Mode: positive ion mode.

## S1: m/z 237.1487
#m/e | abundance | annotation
81.070 | 22 | C6H9+
91.054 | 53 | C7H7+
93.070 | 35 | C7H9+
95.086 | 24 | C7H11+
107.086 | 29 | C8H11+
121.065 | 17 | C8H9O+
121.101 | 19 | C9H13+
135.080 | 30 | C9H11O+
150.008 | 32 | 
177.128 | 22 | C12H17O+ loss of C2H4O2
191.143 | 29 | C13H19O+ loss of CH2O2
195.138 | 50 | C12H19O2+ loss of C2H2O
219.138 | 30 | C14H19O2+ loss of H2O
237.149 | 100 | C14H21O3+ (precursor)
Annotation: The ion is C14H21O3+. Elutes at 4.4 min.

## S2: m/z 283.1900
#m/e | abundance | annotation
71.086 | 20 | C5H11+
81.070 | 23 | C6H9+
85.029 | 19 | C4H5O2+
93.070 | 22 | C7H9+
95.086 | 28 | C7H11+
109.101 | 28 | C8H13+
187.148 | 21 | C14H19+ loss of C2H8O4
191.143 | 32 | C13H19O+ loss of C3H8O3
229.159 | 20 | C16H21O+ loss of 3 H2O
237.149 | 100 | C14H21O3+ loss of C2H6O
237.185 | 29 | C15H25O2+ loss of CH2O2
242.285 | 25 | 
247.169 | 53 | C16H23O2+ loss of 2 H2O
265.180 | 23 | C16H25O3+ loss of H2O
Annotation: The ion is C16H27O4+. Elutes at 4.4 min.

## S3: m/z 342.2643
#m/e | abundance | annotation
60.081 | 10 | C3H10N+
85.029 | 100 | C4H5O2+
163.148 | 4 | C12H19+
181.159 | 5 | C12H21O+
283.190 | 13 | C16H27O4+ loss of C3H9N
342.264 | 43 | C19H36NO4+ (precursor)
Annotation: [M+H]+ of CAR 12:1, C19H35NO4 (rule-based lipid annotation). Elutes at 4.4 min.

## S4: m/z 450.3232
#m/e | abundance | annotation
76.040 | 30 | C2H6NO2+
81.070 | 10 | C6H9+
107.086 | 11 | C8H11+
135.117 | 13 | C10H15+
147.117 | 11 | C11H15+
158.082 | 12 | C7H12NO3+
161.133 | 11 | C12H17+
211.149 | 11 | C16H19+
215.180 | 13 | C16H23+
229.159 | 9 | C16H21O+
321.258 | 24 | C24H33+
339.269 | 35 | C24H35O+
414.301 | 100 | C26H40NO3+ loss of 2 H2O
415.304 | 10 | 
Annotation: Glycoursodeoxycholic acid, CC(CCC(=O)NCC(=O)O)C1CCC2C3C(O)CC4CC(O)CCC4(C)C3CCC12C or a close isomer (C26H43NO5, [M+H]+). Class: Steroids and steroid derivatives. Elutes at 4.4 min.
Candidates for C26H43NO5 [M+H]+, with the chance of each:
  glycodeoxycholic acid, CC(CCC(=O)NCC(=O)O)C1CCC2C3CCC4CC(O)CCC4(C)C3CC(O)C12C (0.30)
  Glycoursodeoxycholic acid, CC(CCC(=O)NCC(=O)O)C1CCC2C3C(O)CC4CC(O)CCC4(C)C3CCC12C (0.11)
  not listed (0.59)

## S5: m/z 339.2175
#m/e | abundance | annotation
81.070 | 74 | C6H9+
85.029 | 57 | C4H5O2+
93.070 | 62 | C7H9+
95.086 | 77 | C7H11+
105.070 | 47 | C8H9+
119.086 | 49 | C9H11+
133.102 | 53 | C10H13+
180.102 | 65 | 
257.191 | 66 | C18H25O+ loss of CH6O4
261.186 | 45 | C17H25O2+ loss of C2H6O3
275.200 | 76 | C18H27O2+ loss of CH2O2 + H2O
285.185 | 87 | C19H25O2+ loss of 3 H2O
303.195 | 100 | C19H27O3+ loss of 2 H2O
321.207 | 90 | C19H29O4+ loss of H2O
Annotation: The ion is C19H31O5+. Elutes at 4.5 min.

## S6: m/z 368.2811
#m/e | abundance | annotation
60.081 | 19 | C3H10N+
69.070 | 41 | C5H9+
81.070 | 6 | C6H9+
83.086 | 6 | C6H11+
85.029 | 100 | C4H5O2+
95.086 | 12 | C7H11+
97.101 | 11 | C7H13+
109.101 | 14 | C8H13+
123.117 | 5 | C9H15+
133.101 | 6 | C10H13+
151.112 | 5 | C10H15O+
171.066 | 11 | C8H11O4+
189.164 | 6 | C14H21+
368.280 | 68 | C21H38NO4+ (precursor)
Annotation: CAR 14:2, C21H37NO4, [M+H]+; acylcarnitine by its class-specific fragments. Elutes at 4.5 min.

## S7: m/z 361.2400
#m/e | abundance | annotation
81.070 | 34 | C6H9+
93.070 | 32 | C7H9+
95.086 | 49 | C7H11+
107.086 | 28 | C8H11+
109.101 | 36 | C8H13+
121.101 | 25 | C9H13+
133.101 | 30 | C10H13+
147.117 | 40 | C11H15+
203.179 | 63 | C15H23+
213.128 | 100 | C15H17O+
231.138 | 84 | C15H19O2+
315.232 | 29 | C21H31O2+ loss of CH2O2
343.227 | 30 | C22H31O3+ loss of H2O
361.238 | 43 | C22H33O4+ (precursor)
Annotation: The ion is C22H33O4+. Elutes at 4.5 min.

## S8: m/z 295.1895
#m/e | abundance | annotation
81.070 | 48 | C6H9+
93.070 | 38 | C7H9+
95.086 | 43 | C7H11+
119.086 | 35 | C9H11+
121.101 | 34 | C9H13+
131.086 | 38 | C10H11+
133.101 | 41 | C10H13+
217.159 | 38 | C15H21O+ loss of C2H6O3
231.139 | 34 | C15H19O2+ loss of C2H8O2
231.175 | 60 | C16H23O+ loss of CH2O2 + H2O
235.170 | 40 | C15H23O2+ loss of C2H4O2
259.169 | 100 | C17H23O2+ loss of 2 H2O
277.180 | 52 | C17H25O3+ loss of H2O
277.216 | 35 | 
Annotation: The ion is C17H27O4+. Elutes at 4.5 min.

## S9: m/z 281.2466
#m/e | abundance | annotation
57.070 | 52 | C4H9+
67.055 | 45 | C5H7+
69.070 | 97 | C5H9+
81.070 | 91 | C6H9+
83.086 | 89 | C6H11+
95.086 | 86 | C7H11+
97.101 | 84 | C7H13+
109.101 | 66 | C8H13+
119.086 | 49 | C9H11+
133.101 | 58 | C10H13+
147.117 | 52 | C11H15+
161.133 | 41 | 
245.227 | 100 | C18H29+ loss of 2 H2O
263.237 | 59 | C18H31O+ loss of H2O
Annotation: The ion is C18H33O2+. Class: Fatty Acyls. Elutes at 4.5 min.

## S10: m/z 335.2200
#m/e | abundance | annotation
81.070 | 39 | C6H9+
93.070 | 36 | C7H9+
95.086 | 51 | C7H11+
107.086 | 38 | C8H11+
119.086 | 31 | C9H11+
133.101 | 33 | C10H13+
159.117 | 35 | C12H15+
257.191 | 32 | C18H25O+ loss of C2H6O3
271.205 | 41 | C19H27O+ loss of CH2O2 + H2O
275.200 | 50 | C18H27O2+ loss of C2H4O2
289.216 | 49 | C19H29O2+ loss of CH2O2
299.200 | 100 | C20H27O2+ loss of 2 H2O
317.211 | 81 | C20H29O3+ loss of H2O
335.221 | 98 | C20H31O4+ (precursor)
Annotation: The ion is C20H31O4+. Elutes at 4.5 min.

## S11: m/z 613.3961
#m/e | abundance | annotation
81.070 | 13 | C6H9+
95.086 | 14 | C7H11+
107.086 | 10 | C8H11+
109.101 | 11 | C8H13+
141.018 | 34 | C6H5O4+
159.117 | 12 | C12H15+
213.163 | 11 | C16H21+
255.210 | 15 | C19H27+
309.257 | 12 | C23H33+
327.268 | 15 | C23H35O+
365.321 | 26 | 
383.331 | 100 | C27H43O+
401.342 | 31 | C27H45O2+
559.365 | 13 | C33H51O7+ loss of 3 H2O
Annotation: C33H57O10+; most likely C33H56O10 as [M+H]+. No structure assigned. Class: Steroids and steroid derivatives. Elutes at 4.5 min.
Candidates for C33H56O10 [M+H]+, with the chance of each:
  cholestane-3,7,12,25-tetrol-3-glucuronide, CC(CCCC(C)(C)O)C1CCC2C3C(O)CC4CC(OC5OC(C(=O)O)C(O)C(O)C5O)CCC4(C)C3CC(O)C12C (0.28)
  CC(C)C(O)CCC(C)C1CCC2C3C(O)CC4CC(OC5OC(C(=O)O)C(O)C(O)C5O)CCC4(C)C3CC(O)C12C (in silico) (0.03)
  not listed (0.69)

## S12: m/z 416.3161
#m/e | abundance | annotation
76.040 | 100 | C2H6NO2+
81.070 | 20 | C6H9+
85.065 | 19 | C5H9O+
95.086 | 21 | C7H11+
107.086 | 16 | C8H11+
109.101 | 14 | C8H13+
119.086 | 13 | C9H11+
121.101 | 16 | C9H13+
133.101 | 14 | C10H13+
135.117 | 19 | C10H15+
162.113 | 84 | C7H16NO3+
323.273 | 36 | C24H35+ loss of C2H7NO3
341.285 | 22 | C24H37O+ loss of C2H5NO2
416.316 | 27 | C26H42NO3+ (precursor)
Annotation: The ion is C26H42NO3+. Class: Steroids and steroid derivatives. Elutes at 4.6 min.

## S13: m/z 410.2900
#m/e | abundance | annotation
60.081 | 15 | C3H10N+
67.055 | 22 | C5H7+
81.070 | 14 | C6H9+
85.029 | 13 | C4H5O2+
91.054 | 10 | C7H7+
93.070 | 10 | C7H9+
95.086 | 14 | C7H11+
99.081 | 11 | C6H11O+
107.086 | 11 | C8H11+
109.101 | 24 | C8H13+
119.086 | 20 | C9H11+
133.101 | 18 | C10H13+
189.164 | 28 | C14H21+
410.291 | 100 | C23H40NO5+ (precursor)
Annotation: acylcarnitine; CAR 16:3;O; C23H39NO5; [M+H]+. The places of the oxygens and of any double bond are not determined. Elutes at 4.6 min.

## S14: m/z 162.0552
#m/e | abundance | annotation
91.055 | 3 | 
105.034 | 100 | C7H5O+ loss of C2H3NO
105.070 | 4 | 
106.037 | 4 | 
118.065 | 17 | C8H8N+ loss of CO2
122.060 | 3 | 
134.060 | 7 | C8H8NO+ loss of CO
139.982 | 4 | 
144.045 | 6 | C9H6NO+ loss of H2O
162.055 | 33 | C9H8NO2+ (precursor)
Annotation: The ion is C9H8NO2+. Elutes at 4.6 min.

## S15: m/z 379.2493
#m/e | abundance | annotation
81.070 | 60 | C6H9+
93.070 | 80 | C7H9+
95.086 | 50 | C7H11+
107.049 | 51 | C7H7O+
107.086 | 65 | C8H11+
109.101 | 51 | C8H13+
119.086 | 48 | C9H11+
133.101 | 65 | C10H13+
145.102 | 49 | C11H13+
147.117 | 54 | C11H15+
325.217 | 57 | C22H29O2+ loss of 3 H2O
343.227 | 82 | C22H31O3+ loss of 2 H2O
361.238 | 69 | C22H33O4+ loss of H2O
379.248 | 100 | C22H35O5+ (precursor)
Annotation: C22H35O5+; most likely C22H34O5 as [M+H]+. No structure assigned. Elutes at 4.6 min.

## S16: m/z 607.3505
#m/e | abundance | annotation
81.070 | 7 | C6H9+
95.086 | 7 | C7H11+
97.065 | 43 | C6H9O+
109.101 | 8 | C8H13+
140.068 | 7 | 
147.117 | 8 | C11H15+
177.128 | 19 | C12H17O+
269.190 | 11 | C19H25O+
367.300 | 11 | C26H39O+
377.285 | 10 | C27H37O+
395.294 | 58 | C27H39O2+
413.304 | 21 | C27H41O3+
431.318 | 100 | C27H43O4+
432.319 | 14 | 
Annotation: C33H51O10+; most likely C33H50O10 as [M+H]+. No structure assigned. Class: Steroids and steroid derivatives. Elutes at 4.6 min.

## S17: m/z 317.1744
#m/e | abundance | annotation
57.071 | 10 | C4H9+
69.070 | 16 | C5H9+
81.070 | 11 | C6H9+
83.086 | 14 | C6H11+
85.029 | 10 | C4H5O2+
95.086 | 10 | C7H11+
97.101 | 14 | C7H13+
111.117 | 7 | C8H15+
133.065 | 11 | C9H9O+
179.070 | 69 | C10H11O3+
219.101 | 14 | C13H15O3+ loss of C6H10O
299.164 | 7 | C19H23O3+ loss of H2O
299.200 | 8 | 
317.174 | 100 | C19H25O4+ (precursor)
Annotation: The ion is C19H25O4+. Elutes at 4.7 min.

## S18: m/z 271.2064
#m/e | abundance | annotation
81.070 | 31 | C6H9+
93.070 | 20 | C7H9+
95.086 | 30 | C7H11+
97.065 | 36 | C6H9O+
130.050 | 27 | 
147.117 | 28 | C11H15+
161.133 | 20 | C12H17+
171.117 | 24 | C13H15+
175.148 | 24 | C13H19+ loss of C6H8O
189.127 | 20 | C13H17O+ loss of C6H10
197.133 | 22 | C15H17+ loss of C4H10O
213.164 | 21 | C16H21+ loss of C3H6O
253.195 | 67 | C19H25+ loss of H2O
271.206 | 100 | C19H27O+ (precursor)
Annotation: The ion is C19H27O+. Class: Steroids and steroid derivatives. Elutes at 4.7 min.

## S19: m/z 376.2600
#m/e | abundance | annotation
57.070 | 10 | C4H9+
81.070 | 1 | C6H9+
95.086 | 1 | C7H11+
131.086 | 1 | C10H11+
209.129 | 6 | C11H17N2O2+
218.129 | 2 | C12H16N3O+
219.114 | 1 | C12H15N2O2+
275.175 | 2 | C16H23N2O2+
292.202 | 6 | C16H26N3O2+ loss of C5H8O
293.185 | 8 | C16H25N2O3+ loss of C5H9N
302.186 | 14 | C17H24N3O2+ loss of C4H10O
303.188 | 1 | 
358.248 | 2 | C21H32N3O2+ loss of H2O
376.260 | 100 | C21H34N3O3+ (precursor)
Annotation: The ion is C21H34N3O3+. Elutes at 4.7 min.

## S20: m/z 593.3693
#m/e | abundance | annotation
69.070 | 8 | C5H9+
81.070 | 10 | C6H9+
85.029 | 7 | C4H5O2+
95.086 | 12 | C7H11+
97.065 | 36 | C6H9O+
109.101 | 10 | C8H13+
141.018 | 37 | C6H5O4+
145.101 | 8 | C11H13+
177.128 | 26 | C12H17O+
381.316 | 36 | C27H41O+
399.326 | 63 | C27H43O2+
400.330 | 8 | 
417.337 | 100 | C27H45O3+
418.340 | 10 | 
Annotation: C33H53O9+; most likely C33H52O9 as [M+H]+. No structure assigned. Class: Steroids and steroid derivatives. Elutes at 4.7 min.

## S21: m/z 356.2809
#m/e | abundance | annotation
55.055 | 4 | 
60.081 | 14 | C3H10N+
69.070 | 7 | C5H9+
71.086 | 4 | C5H11+
81.070 | 3 | 
83.086 | 9 | C6H11+
85.029 | 100 | C4H5O2+
95.086 | 4 | 
97.101 | 14 | C7H13+
135.117 | 4 | 
177.164 | 4 | C13H21+
195.175 | 4 | C13H23O+
297.206 | 11 | C17H29O4+ loss of C3H9N
356.281 | 50 | C20H38NO4+ (precursor)
Annotation: Lipid: CAR 13:1 (C20H37NO4, [M+H]+). Elutes at 4.7 min.

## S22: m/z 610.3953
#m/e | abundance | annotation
81.070 | 5 | C6H9+
85.029 | 4 | C4H5O2+
95.086 | 6 | C7H11+
97.065 | 16 | C6H9O+
109.101 | 6 | C8H13+
141.018 | 20 | C6H5O4+
159.117 | 5 | C12H15+
177.128 | 13 | C12H17O+
255.211 | 4 | C19H27+
271.206 | 5 | C19H27O+
381.316 | 22 | C27H41O+
399.326 | 52 | C27H43O2+
417.337 | 100 | C27H45O3+
418.340 | 9 | 
Annotation: C33H56NO9+; most likely C33H52O9 as [M+NH4]+. No structure assigned. Class: Steroids and steroid derivatives. Elutes at 4.7 min.

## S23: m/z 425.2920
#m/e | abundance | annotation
67.055 | 42 | C5H7+
79.055 | 48 | C6H7+
81.070 | 100 | C6H9+
93.070 | 55 | C7H9+
95.086 | 96 | C7H11+
99.081 | 79 | C6H11O+
107.086 | 72 | C8H11+
109.101 | 57 | C8H13+
119.086 | 55 | C9H11+
121.101 | 45 | C9H13+
133.101 | 60 | C10H13+
161.133 | 55 | C12H17+
371.260 | 53 | C24H35O3+ loss of 3 H2O
389.272 | 60 | 
Annotation: C24H41O6+; most likely C24H40O6 as [M+H]+. No structure assigned. Elutes at 4.7 min.
Candidates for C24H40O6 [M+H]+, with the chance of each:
  muqubilone, CC(=O)CCCC(C)(C)C(=O)CCC(C)=CCCC1(C)CCC(C(C)C(=O)O)OO1 (0.23)
  CCC1C(CCCCCCC2(C)CC(C)(CC(=O)O)OO2)C2C(O)C(O)C=C(C)C12 (0.04)
  not listed (0.73)

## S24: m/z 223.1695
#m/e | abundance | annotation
67.055 | 42 | C5H7+
81.070 | 64 | C6H9+
93.070 | 100 | C7H9+
95.086 | 74 | C7H11+
107.086 | 70 | C8H11+
109.101 | 57 | C8H13+
113.964 | 93 | 
121.101 | 57 | C9H13+
135.080 | 44 | C9H11O+ loss of C5H12O
141.959 | 70 | 
149.096 | 43 | C10H13O+ loss of C4H10O
159.969 | 72 | 
163.148 | 83 | C12H19+ loss of C2H4O2
205.159 | 52 | C14H21O+ loss of H2O
Annotation: The ion is C14H23O2+. Elutes at 4.7 min.

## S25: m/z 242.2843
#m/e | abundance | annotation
57.070 | 34 | C4H9+
69.070 | 2 | C5H9+
71.086 | 29 | C5H11+
81.070 | 3 | 
85.101 | 16 | C6H13+
95.086 | 3 | 
119.086 | 3 | 
121.101 | 2 | 
133.101 | 2 | 
161.096 | 3 | 
179.107 | 2 | 
189.164 | 3 | 
207.102 | 2 | 
242.284 | 100 | C16H36N+ (precursor)
Annotation: The ion is C16H36N+. Class: Organonitrogen compounds. Elutes at 4.7 min.

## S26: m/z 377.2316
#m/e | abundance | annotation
67.055 | 9 | C5H7+
81.070 | 21 | C6H9+
83.086 | 14 | C6H11+
93.070 | 17 | C7H9+
95.086 | 18 | C7H11+
105.070 | 18 | C8H9+
131.087 | 17 | 
133.101 | 9 | C10H13+
145.101 | 9 | C11H13+
313.215 | 20 | C21H29O2+ loss of CH2O2 + H2O
323.200 | 25 | C22H27O2+ loss of 3 H2O
341.212 | 25 | C22H29O3+ loss of 2 H2O
359.221 | 26 | C22H31O4+ loss of H2O
377.230 | 100 | C22H33O5+ (precursor)
Annotation: The ion is C22H33O5+. Elutes at 4.8 min.

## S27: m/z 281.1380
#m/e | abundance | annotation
57.034 | 11 | C3H5O+
61.029 | 10 | C2H5O2+
69.034 | 41 | C4H5O+
81.034 | 5 | C5H5O+
83.049 | 11 | C5H7O+
85.029 | 13 | C4H5O2+
91.039 | 7 | C3H7O3+
107.086 | 50 | C8H11+
111.044 | 10 | C6H7O2+
119.086 | 9 | C9H11+
129.055 | 10 | C6H9O3+
135.081 | 100 | C9H11O+
136.084 | 4 | 
147.065 | 7 | C6H11O4+
Annotation: The ion is C15H21O5+. Elutes at 4.8 min.
Candidates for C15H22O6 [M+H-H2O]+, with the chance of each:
  Cc1ccc(C2OC(CO)C(O)C(C(O)CO)O2)cc1C (0.27)
  Cc1ccc(C2OCC(O)C(C(O)C(O)CO)O2)cc1C (0.09)
  Cc1ccc(C2OCC(O)C(C(O)C(O)CO)O2)c(C)c1 (0.07)
  not listed (0.57)

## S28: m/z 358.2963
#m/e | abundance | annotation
60.081 | 11 | C3H10N+
71.086 | 4 | 
81.070 | 5 | C6H9+
85.029 | 100 | C4H5O2+
95.086 | 5 | C7H11+
99.044 | 3 | 
197.190 | 6 | C13H25O+
299.221 | 10 | C17H31O4+ loss of C3H9N
358.296 | 44 | C20H40NO4+ (precursor)
Annotation: acylcarnitine; CAR 13:0; C20H39NO4; [M+H]+. Elutes at 4.9 min.

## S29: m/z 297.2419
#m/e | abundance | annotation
67.055 | 61 | C5H7+
69.070 | 49 | C5H9+
81.070 | 100 | C6H9+
83.086 | 34 | C6H11+
93.070 | 45 | C7H9+
95.086 | 92 | C7H11+
107.086 | 43 | C8H11+
109.101 | 60 | C8H13+
121.101 | 48 | C9H13+
135.117 | 32 | C10H15+
232.928 | 46 | 
250.939 | 32 | 
261.221 | 31 | C18H29O+ loss of 2 H2O
279.231 | 79 | C18H31O2+ loss of H2O
Annotation: The ion is C18H33O3+. Elutes at 4.9 min.

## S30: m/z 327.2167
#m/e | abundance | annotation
81.070 | 24 | C6H9+
85.029 | 24 | C4H5O2+
93.070 | 21 | C7H9+
95.086 | 22 | C7H11+
98.984 | 14 | 
107.085 | 15 | C8H11+
109.065 | 14 | C7H9O+
109.101 | 15 | C8H13+
129.055 | 15 | C6H9O3+
131.085 | 16 | C10H11+
137.060 | 17 | C8H9O2+
155.071 | 100 | C8H11O3+
291.196 | 26 | C18H27O3+ loss of 2 H2O
309.205 | 15 | C18H29O4+ loss of H2O
Annotation: The ion is C18H31O5+. Elutes at 4.9 min.

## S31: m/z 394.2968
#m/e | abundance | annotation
57.034 | 9 | C3H5O+
60.081 | 21 | C3H10N+
67.055 | 7 | C5H7+
69.070 | 5 | C5H9+
81.070 | 10 | C6H9+
85.029 | 100 | C4H5O2+
93.070 | 11 | C7H9+
95.086 | 9 | C7H11+
107.086 | 10 | C8H11+
109.101 | 6 | C8H13+
121.101 | 8 | C9H13+
135.117 | 6 | C10H15+
144.102 | 5 | C7H14NO2+
394.296 | 70 | C23H40NO4+ (precursor)
Annotation: The ion is C23H40NO4+. Class: Fatty Acyls. Elutes at 4.9 min.

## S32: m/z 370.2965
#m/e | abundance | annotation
60.081 | 13 | C3H10N+
85.029 | 100 | C4H5O2+
95.086 | 3 | 
109.101 | 3 | 
121.101 | 4 | 
135.117 | 3 | 
144.102 | 3 | 
191.179 | 3 | 
311.221 | 6 | C18H31O4+ loss of C3H9N
370.296 | 49 | C21H40NO4+ (precursor)
Annotation: Fragments are those of a acylcarnitine. Mass fits CAR 14:1, C21H39NO4, as [M+H]+. The chain is known only by its carbons and double bonds. Elutes at 4.9 min.

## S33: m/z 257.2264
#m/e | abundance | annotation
81.070 | 26 | C6H9+
83.086 | 10 | C6H11+
93.070 | 37 | C7H9+
95.086 | 28 | C7H11+
107.086 | 24 | C8H11+
109.101 | 17 | C8H13+
121.101 | 20 | C9H13+
135.117 | 21 | C10H15+
147.117 | 32 | C11H15+
149.133 | 19 | C11H17+
161.133 | 35 | C12H17+ loss of C7H12
163.148 | 14 | C12H19+ loss of C7H10
175.148 | 25 | C13H19+ loss of C6H10
257.226 | 100 | C19H29+ (precursor)
Annotation: The ion is C19H29+. Class: Steroids and steroid derivatives. Elutes at 5.0 min.
Candidates, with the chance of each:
  Androstane-3,17-diol, CC12CCC3C(CCC4CC(O)CCC43C)C1CCC2O as [M+H-2H2O]+ (0.08)
  CC12CCCC1C1CC=C3CC(O)CCC3(C)C1CC2 as [M+H-H2O]+ (0.08)
  CC12CCCC=C1CCC1C2CCC2(C)C(O)CCC12 as [M+H-H2O]+ (0.08)
  not listed (0.76)

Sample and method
Organism: Homo sapiens
Mass spectrometer: Q Exactive
Study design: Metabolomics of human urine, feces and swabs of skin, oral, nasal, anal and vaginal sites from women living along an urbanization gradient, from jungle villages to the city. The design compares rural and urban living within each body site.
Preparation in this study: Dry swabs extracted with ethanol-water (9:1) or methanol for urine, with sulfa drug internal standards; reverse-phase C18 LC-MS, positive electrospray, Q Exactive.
This injection: extract: methanol; material: urine; method: C18 positive ESI, Q Exactive; clinical group: healthy
Dataset: Amerindians UrbanizationGradient
Accession: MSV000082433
